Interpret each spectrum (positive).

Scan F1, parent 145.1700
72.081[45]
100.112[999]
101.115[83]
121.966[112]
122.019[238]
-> Likely formula C8H20N2 ([M+H]+, ion C8H21N2+). Likely class: Organonitrogen compounds. Confidence 0.96. Observed at 0.1 min.
Peak formulas, by exact mass: m/z 100.112 C6H14N+ (C2H7N lost) | m/z 72.081 C4H10N+ (C4H11N lost)

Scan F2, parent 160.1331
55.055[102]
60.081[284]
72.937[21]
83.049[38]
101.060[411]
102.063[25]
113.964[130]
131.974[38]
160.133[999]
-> Ion formula C8H18NO2+; adduct and structure open. Confidence 1.00. Observed at 0.3 min.
Peak formulas, by exact mass: m/z 160.133 precursor | m/z 101.060 C5H9O2+ (C3H9N lost) | m/z 83.049 C5H7O+ (C3H11NO lost) | m/z 60.081 C3H10N+ | m/z 55.055 C4H7+

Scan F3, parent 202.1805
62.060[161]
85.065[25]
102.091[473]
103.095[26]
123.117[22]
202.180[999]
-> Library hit: 4-Hydroxy-1-(2-hydroxyethyl)-2,2,6,6-tetramethylpiperidine; C11H23NO2; [M+H]+; CC1(C)CC(O)CC(C)(C)N1CCO. Observed at 0.3 min.
Peak formulas, by exact mass: m/z 202.180 precursor | m/z 123.117 C9H15+ (C2H9NO2 lost) | m/z 102.091 C5H12NO+ | m/z 85.065 C5H9O+ | m/z 62.060 C2H8NO+

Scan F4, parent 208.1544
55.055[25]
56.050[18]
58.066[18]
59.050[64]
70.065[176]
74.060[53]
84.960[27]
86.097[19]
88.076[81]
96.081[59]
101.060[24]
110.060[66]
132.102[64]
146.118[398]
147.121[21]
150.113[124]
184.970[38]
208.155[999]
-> Ion formula C9H22NO4+; adduct and structure open. Confidence 1.00. Observed at 0.3 min.
Possible structures for C9H22NO4 [M]+ (probability): tris(2-hydroxyethyl)-(2-hydroxypropyl)azanium, CC(O)C[N+](CCO)(CCO)CCO, p=19% | none of these, p=81%
Peak formulas, by exact mass: m/z 208.155 precursor | m/z 150.113 C6H16NO3+ (C3H6O lost) | m/z 146.118 C7H16NO2+ (C2H6O2 lost) | m/z 132.102 C6H14NO2+ (C3H8O2 lost) | m/z 110.060 C6H8NO+ (C3H14O3 lost) | m/z 101.060 C5H9O2+ | m/z 96.081 C6H10N+ | m/z 88.076 C4H10NO+ | m/z 86.097 C5H12N+ | m/z 74.060 C3H8NO+ | m/z 70.065 C4H8N+ | m/z 59.050 C3H7O+ | m/z 58.066 C3H8N+ | m/z 56.050 C3H6N+ | m/z 55.055 C4H7+

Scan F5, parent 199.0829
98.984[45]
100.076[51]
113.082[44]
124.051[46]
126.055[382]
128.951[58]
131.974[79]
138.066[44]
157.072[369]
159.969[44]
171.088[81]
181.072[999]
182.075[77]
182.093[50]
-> Likely formula C7H10N4O3 ([M+H]+, ion C7H11N4O3+). Confidence 0.96. Observed at 0.3 min.
Possible structures for C7H10N4O3 [M+H]+ (probability): 5-Acetylamino-6-amino-3-methyluracil, CC(=O)Nc1c(N)[nH]c(=O)n(C)c1=O, p=30% | 6-amino-5[N-methylformylamino]-1-methyluracil, CC(=O)Nc1c(O)nc(=O)n(C)c1N, p=5% | Cn1c(=O)[nH]c(N)c(NCC=O)c1=O, p=5% | 6-Amino-5-formamido-1,3-dimethyluracil, Cn1c(N)c(NC=O)c(=O)n(C)c1=O, p=3% | none of these, p=57%
Peak formulas, by exact mass: m/z 181.072 C7H9N4O2+ (H2O lost) | m/z 171.088 C6H11N4O2+ (CO lost) | m/z 157.072 C5H9N4O2+ (C2H2O lost) | m/z 138.066 C6H8N3O+ (CH3NO2 lost) | m/z 126.055 C6H8NO2+ (CH3N3O lost) | m/z 124.051 C5H6N3O+ (C2H5NO2 lost) | m/z 113.082 C4H9N4+ (C3H2O3 lost) | m/z 100.076 C5H10NO+ (C2HN3O2 lost)

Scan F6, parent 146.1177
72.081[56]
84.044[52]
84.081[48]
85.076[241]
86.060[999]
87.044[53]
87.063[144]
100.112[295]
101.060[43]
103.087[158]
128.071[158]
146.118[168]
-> Ion formula C7H16NO2+; adduct and structure open. Confidence 0.96. Observed at 0.3 min.
Peak formulas, by exact mass: m/z 146.118 precursor | m/z 101.060 C5H9O2+ (C2H7N lost) | m/z 100.112 C6H14N+ (CH2O2 lost) | m/z 87.044 C4H7O2+ (C3H9N lost) | m/z 86.060 C4H8NO+ (C3H8O lost) | m/z 84.081 C5H10N+ (C2H6O2 lost) | m/z 84.044 C4H6NO+ (C3H10O lost) | m/z 72.081 C4H10N+ (C3H6O2 lost)

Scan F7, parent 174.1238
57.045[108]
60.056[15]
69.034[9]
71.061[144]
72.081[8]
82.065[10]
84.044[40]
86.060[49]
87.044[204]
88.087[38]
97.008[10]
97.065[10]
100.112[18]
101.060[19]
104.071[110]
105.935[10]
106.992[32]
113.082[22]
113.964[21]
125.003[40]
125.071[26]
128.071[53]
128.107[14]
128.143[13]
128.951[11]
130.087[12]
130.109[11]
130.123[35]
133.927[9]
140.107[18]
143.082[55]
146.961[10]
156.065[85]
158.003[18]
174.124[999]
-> Likely formula C7H15N3O2 ([M+H]+, ion C7H16N3O2+). Confidence 0.91. Observed at 0.3 min.
Possible structures for C7H15N3O2 [M+H]+ (probability): CN=C(NC)NCCCC(=O)O (in silico), p=22% | none of these, p=78%
Peak formulas, by exact mass: m/z 174.124 precursor | m/z 143.082 C6H11N2O2+ (CH5N lost) | m/z 130.087 C6H12NO2+ (CH4N2 lost) | m/z 128.071 C6H10NO2+ (CH6N2 lost) | m/z 125.071 C6H9N2O+ (CH7NO lost) | m/z 104.071 C4H10NO2+ (C3H6N2 lost) | m/z 101.060 C5H9O2+ (C2H7N3 lost) | m/z 100.112 C6H14N+ (CH2N2O2 lost) | m/z 97.065 C6H9O+ (CH7N3O lost) | m/z 88.087 C3H10N3+ (C4H6O2 lost) | m/z 87.044 C4H7O2+ (C3H9N3 lost) | m/z 86.060 C4H8NO+ (C3H8N2O lost) | m/z 84.044 C4H6NO+ (C3H10N2O lost) | m/z 82.065 C5H8N+ (C2H8N2O2 lost) | m/z 72.081 C4H10N+ | m/z 71.061 C3H7N2+ | m/z 69.034 C4H5O+ | m/z 57.045 C2H5N2+

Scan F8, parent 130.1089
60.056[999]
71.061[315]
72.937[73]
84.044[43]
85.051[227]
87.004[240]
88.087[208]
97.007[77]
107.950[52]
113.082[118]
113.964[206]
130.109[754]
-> Likely formula C4H11N5 ([M+H]+, ion C4H12N5+). Likely class: Organonitrogen compounds. Confidence 0.98. Observed at 0.4 min.
Peak formulas, by exact mass: m/z 130.109 precursor | m/z 113.082 C4H9N4+ (NH3 lost) | m/z 88.087 C3H10N3+ (CH2N2 lost) | m/z 71.061 C3H7N2+ (CH5N3 lost)

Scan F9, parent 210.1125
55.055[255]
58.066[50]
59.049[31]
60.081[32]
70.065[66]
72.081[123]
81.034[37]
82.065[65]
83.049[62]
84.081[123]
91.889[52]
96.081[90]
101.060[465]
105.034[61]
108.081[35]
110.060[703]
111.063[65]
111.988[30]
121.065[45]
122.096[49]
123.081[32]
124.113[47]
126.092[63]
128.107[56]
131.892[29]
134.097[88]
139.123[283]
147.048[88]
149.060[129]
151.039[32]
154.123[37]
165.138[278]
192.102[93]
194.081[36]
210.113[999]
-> Ion formula C11H16NO3+; adduct and structure open. Confidence 0.99. Observed at 0.5 min.
Peak formulas, by exact mass: m/z 210.113 precursor | m/z 194.081 C10H12NO3+ (CH4 lost) | m/z 192.102 C11H14NO2+ (H2O lost) | m/z 154.123 C9H16NO+ (C2O2 lost) | m/z 151.039 C8H7O3+ (C3H9N lost) | m/z 149.060 C9H9O2+ (C2H7NO lost) | m/z 134.097 C9H12N+ (C2H4O3 lost) | m/z 128.107 C7H14NO+ (C4H2O2 lost) | m/z 126.092 C7H12NO+ (C4H4O2 lost) | m/z 124.113 C8H14N+ (C3H2O3 lost) | m/z 123.081 C8H11O+ (C3H5NO2 lost) | m/z 122.096 C8H12N+ (C3H4O3 lost) | m/z 121.065 C8H9O+ (C3H7NO2 lost) | m/z 110.060 C6H8NO+ | m/z 108.081 C7H10N+ | m/z 105.034 C7H5O+ | m/z 101.060 C5H9O2+ | m/z 96.081 C6H10N+ | m/z 84.081 C5H10N+ | m/z 83.049 C5H7O+ | m/z 82.065 C5H8N+ | m/z 81.034 C5H5O+ | m/z 72.081 C4H10N+ | m/z 70.065 C4H8N+ | m/z 60.081 C3H10N+ | m/z 59.049 C3H7O+ | m/z 58.066 C3H8N+ | m/z 55.055 C4H7+

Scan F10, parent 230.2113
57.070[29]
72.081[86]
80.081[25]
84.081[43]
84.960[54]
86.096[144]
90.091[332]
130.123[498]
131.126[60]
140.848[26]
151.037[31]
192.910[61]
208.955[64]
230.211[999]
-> Likely formula C13H27NO2 ([M+H]+, ion C13H28NO2+). Confidence 0.92. Observed at 0.8 min.
Possible structures for C13H27NO2 [M+H]+ (probability): 1-(2-hydroxybutyl)-2,2,6,6-tetramethylpiperidin-4-ol, CCC(O)CN1C(C)(C)CC(O)CC1(C)C, p=6% | CC(C)(O)CN1C(C)(C)CC(O)CC1(C)C, p=4% | none of these, p=90%
Peak formulas, by exact mass: m/z 230.211 precursor | m/z 130.123 C7H16NO+ | m/z 90.091 C4H12NO+ | m/z 86.096 C5H12N+ | m/z 84.081 C5H10N+ | m/z 72.081 C4H10N+ | m/z 57.070 C4H9+

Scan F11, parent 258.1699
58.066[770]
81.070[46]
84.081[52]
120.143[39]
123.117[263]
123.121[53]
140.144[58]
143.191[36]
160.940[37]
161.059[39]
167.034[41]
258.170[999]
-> Likely formula C13H23NO4 ([M+H]+, ion C13H24NO4+). Confidence 0.98. Observed at 0.9 min.
Possible structures for C13H23NO4 [M+H]+ (probability): 4-oxo-4-(2,2,6,6-tetramethylpiperidin-4-yl)oxybutanoic acid, CC1(C)CC(OC(=O)CCC(=O)O)CC(C)(C)N1, p=39% | COC(=O)CC(=O)OC1CC(C)(C)NC(C)(C)C1, p=7% | none of these, p=54%
Peak formulas, by exact mass: m/z 258.170 precursor | m/z 140.144 C9H18N+ | m/z 123.117 C9H15+ | m/z 84.081 C5H10N+ | m/z 81.070 C6H9+ | m/z 58.066 C3H8N+

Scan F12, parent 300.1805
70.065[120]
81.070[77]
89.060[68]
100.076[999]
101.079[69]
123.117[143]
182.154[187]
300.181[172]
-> Ion formula C15H26NO5+; adduct and structure open. Confidence 0.99. Observed at 1.6 min.
Peak formulas, by exact mass: m/z 300.181 precursor | m/z 182.154 C11H20NO+ | m/z 123.117 C9H15+ | m/z 100.076 C5H10NO+ | m/z 89.060 C4H9O2+ | m/z 81.070 C6H9+ | m/z 70.065 C4H8N+

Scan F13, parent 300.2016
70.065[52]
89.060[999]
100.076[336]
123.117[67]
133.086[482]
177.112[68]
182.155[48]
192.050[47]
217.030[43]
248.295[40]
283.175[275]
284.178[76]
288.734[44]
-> Ion formula C12H30NO7+; adduct and structure open. Confidence 1.00. Observed at 1.8 min.
Peak formulas, by exact mass: m/z 283.175 C12H27O7+ (NH3 lost) | m/z 182.155 C11H20NO+ | m/z 133.086 C6H13O3+ | m/z 123.117 C9H15+ | m/z 89.060 C4H9O2+

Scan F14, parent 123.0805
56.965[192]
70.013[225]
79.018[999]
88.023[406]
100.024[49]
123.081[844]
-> Likely formula C8H10O ([M+H]+, ion C8H11O+). Confidence 0.98. Observed at 1.9 min.
Peak formulas, by exact mass: m/z 123.081 precursor | m/z 79.018 C5H3O+ (C3H8 lost)

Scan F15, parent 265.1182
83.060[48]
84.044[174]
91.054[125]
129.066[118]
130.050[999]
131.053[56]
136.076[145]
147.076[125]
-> C13H16N2O4, seen as [M+H]+. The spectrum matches Phenylacetylglutamine, N=C(O)CCC(N=C(O)Cc1ccccc1)C(=O)O (MSI level 2). Class: Organic acids and derivatives / Carboxylic acids and derivatives. Observed at 2.0 min.
Peak formulas, by exact mass: m/z 147.076 C5H11N2O3+ | m/z 136.076 C8H10NO+ | m/z 130.050 C5H8NO3+ | m/z 129.066 C5H9N2O2+ | m/z 91.054 C7H7+ benzyl/tropylium | m/z 84.044 C4H6NO+ | m/z 83.060 C4H7N2+

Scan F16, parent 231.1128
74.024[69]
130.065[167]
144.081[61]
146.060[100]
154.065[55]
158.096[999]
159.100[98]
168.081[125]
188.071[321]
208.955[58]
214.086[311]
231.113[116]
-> Level 2: Tetrahydroharman-3-carboxylic acid | C13H14N2O2 | [M+H]+ | CC1NC(C(=O)O)Cc2c1[nH]c1ccccc21 A positional isomer or stereoisomer could give the same spectrum. (Harmala alkaloids). Observed at 2.1 min.
Peak formulas, by exact mass: m/z 231.113 precursor | m/z 214.086 C13H12NO2+ (NH3 lost) | m/z 188.071 C11H10NO2+ (C2H5N lost) | m/z 168.081 C12H10N+ (CH5NO2 lost) | m/z 158.096 C11H12N+ (C2H3NO2 lost) | m/z 154.065 C11H8N+ (C2H7NO2 lost) | m/z 146.060 C9H8NO+ (C4H7NO lost) | m/z 144.081 C10H10N+ (C3H5NO2 lost) | m/z 130.065 C9H8N+ indolylmethyl (quinolinium) | m/z 74.024 C2H4NO2+

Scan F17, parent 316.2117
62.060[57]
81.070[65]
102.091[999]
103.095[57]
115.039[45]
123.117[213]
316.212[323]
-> Likely formula C16H29NO5 ([M+H]+, ion C16H30NO5+). Confidence 0.92. Observed at 2.1 min.
Possible structures for C16H29NO5 [M+H]+ (probability): COC(=O)CCC(=O)OCCN1C(C)(C)CC(O)CC1(C)C, p=11% | CC1(C)CC(OC(=O)CCCC(=O)O)CC(C)(C)N1CCO (in silico), p=3% | COC(=O)CCC(=O)OC1CC(C)(C)N(CCO)C(C)(C)C1 (in silico), p=3% | none of these, p=83%
Peak formulas, by exact mass: m/z 316.212 precursor | m/z 123.117 C9H15+ | m/z 115.039 C5H7O3+ | m/z 102.091 C5H12NO+ | m/z 81.070 C6H9+ | m/z 62.060 C2H8NO+

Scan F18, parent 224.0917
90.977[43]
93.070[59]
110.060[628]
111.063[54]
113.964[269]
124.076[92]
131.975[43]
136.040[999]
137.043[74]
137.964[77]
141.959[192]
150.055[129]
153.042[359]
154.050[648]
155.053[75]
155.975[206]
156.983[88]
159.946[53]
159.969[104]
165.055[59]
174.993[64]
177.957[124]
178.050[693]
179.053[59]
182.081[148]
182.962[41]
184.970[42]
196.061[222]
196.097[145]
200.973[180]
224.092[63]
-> Likely formula C11H13NO4 ([M+H]+, ion C11H14NO4+). Confidence 0.97. Observed at 2.1 min.
Peak formulas, by exact mass: m/z 224.092 precursor | m/z 196.097 C10H14NO3+ (CO lost) | m/z 196.061 C9H10NO4+ (C2H4 lost) | m/z 182.081 C9H12NO3+ (C2H2O lost) | m/z 178.050 C9H8NO3+ (C2H6O lost) | m/z 165.055 C9H9O3+ (C2H5NO lost) | m/z 154.050 C7H8NO3+ (C4H6O lost) | m/z 153.042 C7H7NO3+• | m/z 150.055 C8H8NO2+ (C3H6O2 lost) | m/z 136.040 C7H6NO2+ (C4H8O2 lost) | m/z 124.076 C7H10NO+ | m/z 110.060 C6H8NO+ | m/z 93.070 C7H9+

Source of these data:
Source: Homo sapiens
MS platform: Q Exactive
Material: stool
Method: positive mode, Q Exactive
Clinical group: schizophrenia
Project: Schizophrenia and aging study
